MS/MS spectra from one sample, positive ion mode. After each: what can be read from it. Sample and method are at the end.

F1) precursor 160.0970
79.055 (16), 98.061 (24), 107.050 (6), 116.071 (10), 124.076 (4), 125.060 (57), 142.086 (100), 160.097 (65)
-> Composition C7H14NO3+; not identified further. Estimated probability 0.99. Retention time: 14 s.
Peaks:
- 79.055 C6H7+ (loss of CH7NO3)
- 98.061 C5H8NO+ (loss of C2H6O2)
- 107.050 C7H7O+ (loss of 2 H2O + NH3)
- 116.071 C5H10NO2+ (loss of C2H4O)
- 124.076 C7H10NO+ (loss of 2 H2O)
- 125.060 C7H9O2+ (loss of H2O + NH3)
- 142.086 C7H12NO2+ (loss of H2O)
- 160.097 C7H14NO3+ (precursor)

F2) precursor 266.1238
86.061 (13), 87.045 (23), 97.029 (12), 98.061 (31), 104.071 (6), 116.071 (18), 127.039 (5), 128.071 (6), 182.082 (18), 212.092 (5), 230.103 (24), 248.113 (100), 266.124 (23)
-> Ion C10H20NO7+, likely [M+H]+ of C10H19NO7; structure open. Likely class: Carboxylic acids and derivatives. Estimated probability 1.00. Retention time: 17 s.
Chance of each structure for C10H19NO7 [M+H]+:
- 1-[(3-carboxypropyl)amino]-1-deoxy-fructofuranose, O=C(O)CCCNCC1(O)OC(CO)C(O)C1O (0.30)
- O=C(O)CCCNCC1(O)OCC(O)C(O)C1O (0.09)
- O=C(O)CCCNC1C(O)OC(CO)C(O)C1O (0.06)
- O=C(O)CCCNCC(=O)C(O)C(O)C(O)CO (0.04)
- O=C(O)CCCNCC1OC(O)(CO)C(O)C1O (0.03)
- not listed (0.48)
Peaks:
- 86.061 C4H8NO+
- 87.045 C4H7O2+
- 97.029 C5H5O2+
- 98.061 C5H8NO+
- 104.071 C4H10NO2+
- 116.071 C5H10NO2+
- 127.039 C6H7O3+
- 128.071 C6H10NO2+
- 182.082 C9H12NO3+ (loss of CH8O4)
- 212.092 C10H14NO4+ (loss of 3 H2O)
- 230.103 C10H16NO5+ (loss of 2 H2O)
- 248.113 C10H18NO6+ (loss of H2O)
- 266.124 C10H20NO7+ (precursor)

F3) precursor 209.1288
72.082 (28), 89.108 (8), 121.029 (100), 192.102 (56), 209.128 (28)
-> Composition C11H17N2O2+; not identified further. Estimated probability 1.00. Retention time: 27 s.
Peaks:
- 72.082 C4H10N+
- 89.108 C4H13N2+
- 121.029 C7H5O2+ (loss of C4H12N2)
- 192.102 C11H14NO2+ (loss of NH3)
- 209.128 C11H17N2O2+ (precursor)

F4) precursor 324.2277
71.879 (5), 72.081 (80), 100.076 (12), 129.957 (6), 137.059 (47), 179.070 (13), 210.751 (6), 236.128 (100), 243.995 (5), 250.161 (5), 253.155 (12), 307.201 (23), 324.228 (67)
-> Ion C17H30N3O3+, likely [M+H]+ of C17H29N3O3; structure open. Estimated probability 0.98. Retention time: 31 s.
Chance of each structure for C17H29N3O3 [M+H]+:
- COc1cc(CCC(=O)NCCCNCCCCN)ccc1O (in silico) (0.19)
- COc1cc(CCC(=O)NCCCCNCCCN)ccc1O (in silico) (0.03)
- not listed (0.78)
Peaks:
- 72.081 C4H10N+
- 100.076 C5H10NO+
- 137.059 C8H9O2+
- 179.070 C10H11O3+
- 236.128 C13H18NO3+ (loss of C4H12N2)
- 253.155 C13H21N2O3+ (loss of C4H9N)
- 307.201 C17H27N2O3+ (loss of NH3)
- 324.228 C17H30N3O3+ (precursor)

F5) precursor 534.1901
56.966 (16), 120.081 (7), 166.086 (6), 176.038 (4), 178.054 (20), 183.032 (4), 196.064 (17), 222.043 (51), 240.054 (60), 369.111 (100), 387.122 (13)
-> No annotation. Retention time: 33 s.

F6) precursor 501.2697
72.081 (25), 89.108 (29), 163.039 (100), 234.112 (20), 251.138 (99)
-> Composition C26H37N4O6+; not identified further. Estimated probability 1.00. Retention time: 37 s.
Peaks:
- 72.081 C4H10N+
- 89.108 C4H13N2+
- 163.039 C9H7O3+
- 251.138 C13H19N2O3+

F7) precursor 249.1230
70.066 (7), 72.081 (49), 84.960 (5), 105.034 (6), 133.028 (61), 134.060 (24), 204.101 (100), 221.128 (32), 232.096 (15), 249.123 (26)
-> Composition C13H17N2O3+; not identified further. Estimated probability 0.98. Retention time: 37 s.
Chance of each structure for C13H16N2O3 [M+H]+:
- NCCCCNC(=O)C=CC1=CC(=O)C(=O)C=C1 (in silico) (0.17)
- not listed (0.83)
Peaks:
- 70.066 C4H8N+
- 72.081 C4H10N+
- 105.034 C7H5O+
- 133.028 C8H5O2+
- 134.060 C8H8NO+
- 204.101 C12H14NO2+ (loss of CH3NO)
- 221.128 C12H17N2O2+ (loss of CO)
- 249.123 C13H17N2O3+ (precursor)

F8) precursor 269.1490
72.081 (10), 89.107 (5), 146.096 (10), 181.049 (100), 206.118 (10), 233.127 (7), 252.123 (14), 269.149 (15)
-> Ion C13H21N2O4+, likely [M+H]+ of C13H20N2O4; structure open. Likely class: Benzene and substituted derivatives. Estimated probability 0.95. Retention time: 40 s.
Chance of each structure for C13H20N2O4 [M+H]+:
- COc1cc(C(=O)NCCCCN)cc(OC)c1O (in silico) (0.21)
- not listed (0.79)
Peaks:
- 72.081 C4H10N+
- 89.107 C4H13N2+
- 146.096 C10H12N+
- 181.049 C9H9O4+ (loss of C4H12N2)
- 206.118 C12H16NO2+ (loss of CH5NO2)
- 252.123 C13H18NO4+ (loss of NH3)
- 269.149 C13H21N2O4+ (precursor)

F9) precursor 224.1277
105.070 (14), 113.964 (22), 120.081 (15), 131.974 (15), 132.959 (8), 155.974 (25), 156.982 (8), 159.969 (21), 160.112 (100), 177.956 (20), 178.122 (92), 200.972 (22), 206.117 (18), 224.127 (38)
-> Composition C12H18NO3+; not identified further. Estimated probability 1.00. Retention time: 43 s.
Peaks:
- 105.070 C8H9+
- 120.081 C8H10N+
- 160.112 C11H14N+ (loss of CH2O2 + H2O)
- 178.122 C11H16NO+ (loss of CH2O2)
- 206.117 C12H16NO2+ (loss of H2O)
- 224.127 C12H18NO3+ (precursor)

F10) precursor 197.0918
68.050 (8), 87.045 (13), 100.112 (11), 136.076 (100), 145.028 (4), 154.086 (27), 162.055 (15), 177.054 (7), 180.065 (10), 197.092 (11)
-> Ion C9H13N2O3+, likely [M+H]+ of C9H12N2O3; structure open. Estimated probability 0.91. Retention time: 43 s.
Chance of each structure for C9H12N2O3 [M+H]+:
- NC(=O)c1ccn(CCCC(=O)O)c1 (in silico) (0.10)
- NC(=O)c1cccn1CCCC(=O)O (in silico) (0.04)
- not listed (0.86)
Peaks:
- 68.050 C4H6N+
- 87.045 C4H7O2+
- 136.076 C8H10NO+ (loss of CH3NO2)
- 154.086 C8H12NO2+ (loss of HNCO)
- 162.055 C9H8NO2+ (loss of H2O + NH3)
- 180.065 C9H10NO3+ (loss of NH3)
- 197.092 C9H13N2O3+ (precursor)

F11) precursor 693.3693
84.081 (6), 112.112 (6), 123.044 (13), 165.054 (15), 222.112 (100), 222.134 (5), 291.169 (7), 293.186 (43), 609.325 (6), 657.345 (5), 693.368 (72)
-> Ion C34H53N4O11+, likely [M+H]+ of C34H52N4O11; structure open. Estimated probability 0.98. Retention time: 45 s.
Peaks:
- 84.081 C5H10N+
- 112.112 C7H14N+
- 123.044 C7H7O2+
- 222.112 C12H16NO3+
- 222.134 C9H20NO5+
- 291.169 C16H23N2O3+
- 293.186 C16H25N2O3+
- 609.325 C32H49O11+ (loss of C2H4N4)
- 693.368 C34H53N4O11+ (precursor)

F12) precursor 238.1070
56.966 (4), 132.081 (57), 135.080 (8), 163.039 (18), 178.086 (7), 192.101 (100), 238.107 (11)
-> Ion C12H16NO4+, likely [M+H]+ of C12H15NO4; structure open. Estimated probability 0.97. Retention time: 48 s.
Chance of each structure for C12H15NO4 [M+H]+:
- 2-(2-carboxyethylamino)-3-phenylpropanoic acid, O=C(O)CCNC(Cc1ccccc1)C(=O)O (in silico) (0.22)
- not listed (0.78)
Peaks:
- 132.081 C9H10N+
- 135.080 C9H11O+
- 163.039 C9H7O3+ (loss of C3H9NO)
- 178.086 C10H12NO2+ (loss of C2H4O2)
- 192.101 C11H14NO2+ (loss of CH2O2)
- 238.107 C12H16NO4+ (precursor)

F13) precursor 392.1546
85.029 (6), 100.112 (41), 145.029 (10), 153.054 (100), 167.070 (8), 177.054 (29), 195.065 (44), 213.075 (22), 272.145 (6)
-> Composition C16H26NO10+; not identified further. Estimated probability 1.00. Retention time: 49 s.
Peaks:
- 85.029 C4H5O2+
- 145.029 C9H5O2+
- 153.054 C8H9O3+
- 167.070 C9H11O3+
- 177.054 C10H9O3+
- 195.065 C10H11O4+
- 213.075 C10H13O5+

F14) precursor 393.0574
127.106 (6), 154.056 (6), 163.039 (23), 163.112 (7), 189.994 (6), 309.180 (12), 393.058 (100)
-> Unassigned. Retention time: 52 s.

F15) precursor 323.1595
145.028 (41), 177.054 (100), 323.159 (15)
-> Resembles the [M+H]+ spectrum of Feruloylputrescine (COc1cc(C=CC(=O)NCCCCN)ccc1O, m/z 265.1547); the precursor differs by +C2H2O2. Formula C16H22N2O5, [M+H]+. Treat the relationship as a lead only. Retention time: 56 s.
Peaks:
- 145.028 C9H5O2+
- 177.054 C10H9O3+
- 323.159 C16H23N2O5+ (precursor)

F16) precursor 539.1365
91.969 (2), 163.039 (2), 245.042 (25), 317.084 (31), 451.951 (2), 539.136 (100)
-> Composition C22H28NaO14+; not identified further. Estimated probability 0.95. Retention time: 58 s.
Peaks:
- 163.039 C9H7O3+
- 245.042 C11H10NaO5+
- 317.084 C11H18NaO9+
- 539.136 C22H28NaO14+ (precursor)

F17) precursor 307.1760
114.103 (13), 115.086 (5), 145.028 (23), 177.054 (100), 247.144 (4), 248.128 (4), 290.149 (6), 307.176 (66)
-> Putatively Feruloyl agmatine (C15H22N4O3, [M+H]+): COc1cc(C=CC(=O)NCCCCN=C(N)N)ccc1O. Retention time: 64 s.
Peaks:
- 114.103 C5H12N3+ (piece *CCCCN=C(N)N)
- 145.028 C9H5O2+
- 177.054 C10H9O3+ feruloyl acylium
- 307.176 C15H23N4O3+ (precursor)

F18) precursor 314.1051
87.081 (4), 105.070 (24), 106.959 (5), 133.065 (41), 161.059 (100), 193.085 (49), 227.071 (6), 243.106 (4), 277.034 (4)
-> Composition C14H20NO5S+; not identified further. Estimated probability 0.99. Retention time: 64 s.
Peaks:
- 87.081 C5H11O+
- 105.070 C8H9+
- 133.065 C9H9O+
- 161.059 C10H9O2+
- 193.085 C11H13O3+
- 227.071 C14H11O3+ (loss of H9NO2S)
- 243.106 C12H19O3S+ (loss of C2HNO2)

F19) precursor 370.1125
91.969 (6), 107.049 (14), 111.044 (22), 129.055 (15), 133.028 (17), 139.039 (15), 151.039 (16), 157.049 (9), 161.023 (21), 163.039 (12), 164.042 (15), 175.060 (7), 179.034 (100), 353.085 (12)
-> Ion C16H20NO9+, likely [M+NH4]+ of C16H16O9; structure open. Estimated probability 0.99. Retention time: 64 s.
Chance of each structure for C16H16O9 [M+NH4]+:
- Chlorogenoquinone (Not validated), O=C(C=CC1=CC(=O)C(=O)C=C1)OC1CC(O)(C(=O)O)CC(O)C1O (0.18)
- not listed (0.82)
Peaks:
- 107.049 C7H7O+
- 111.044 C6H7O2+
- 129.055 C6H9O3+
- 133.028 C8H5O2+
- 139.039 C7H7O3+
- 151.039 C8H7O3+
- 161.023 C9H5O3+
- 163.039 C9H7O3+
- 175.060 C7H11O5+
- 179.034 C9H7O4+
- 353.085 C16H17O9+ (loss of NH3)

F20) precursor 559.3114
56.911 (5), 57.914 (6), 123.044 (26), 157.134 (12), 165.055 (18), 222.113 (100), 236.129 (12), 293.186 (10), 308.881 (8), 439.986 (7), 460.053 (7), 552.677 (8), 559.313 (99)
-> Ion C29H43N4O7+, likely [M+H]+ of C29H42N4O7; structure open. Estimated probability 0.96. Retention time: 65 s.
Chance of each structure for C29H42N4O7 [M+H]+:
- O=CNCCCN(CCCCNCCCNC(=O)CCc1ccc(O)c(O)c1)C(=O)CCc1ccc(O)c(O)c1 (in silico) (0.17)
- not listed (0.83)
Peaks:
- 123.044 C7H7O2+
- 157.134 C8H17N2O+
- 165.055 C9H9O3+
- 222.113 C12H16NO3+
- 236.129 C13H18NO3+
- 293.186 C16H25N2O3+
- 559.313 C29H43N4O7+ (precursor)

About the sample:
Source: Solanum tuberosum
Instrument: Orbitrap
Extract: methanol with 1% acetic acid
Material: tuber skin (periderm)
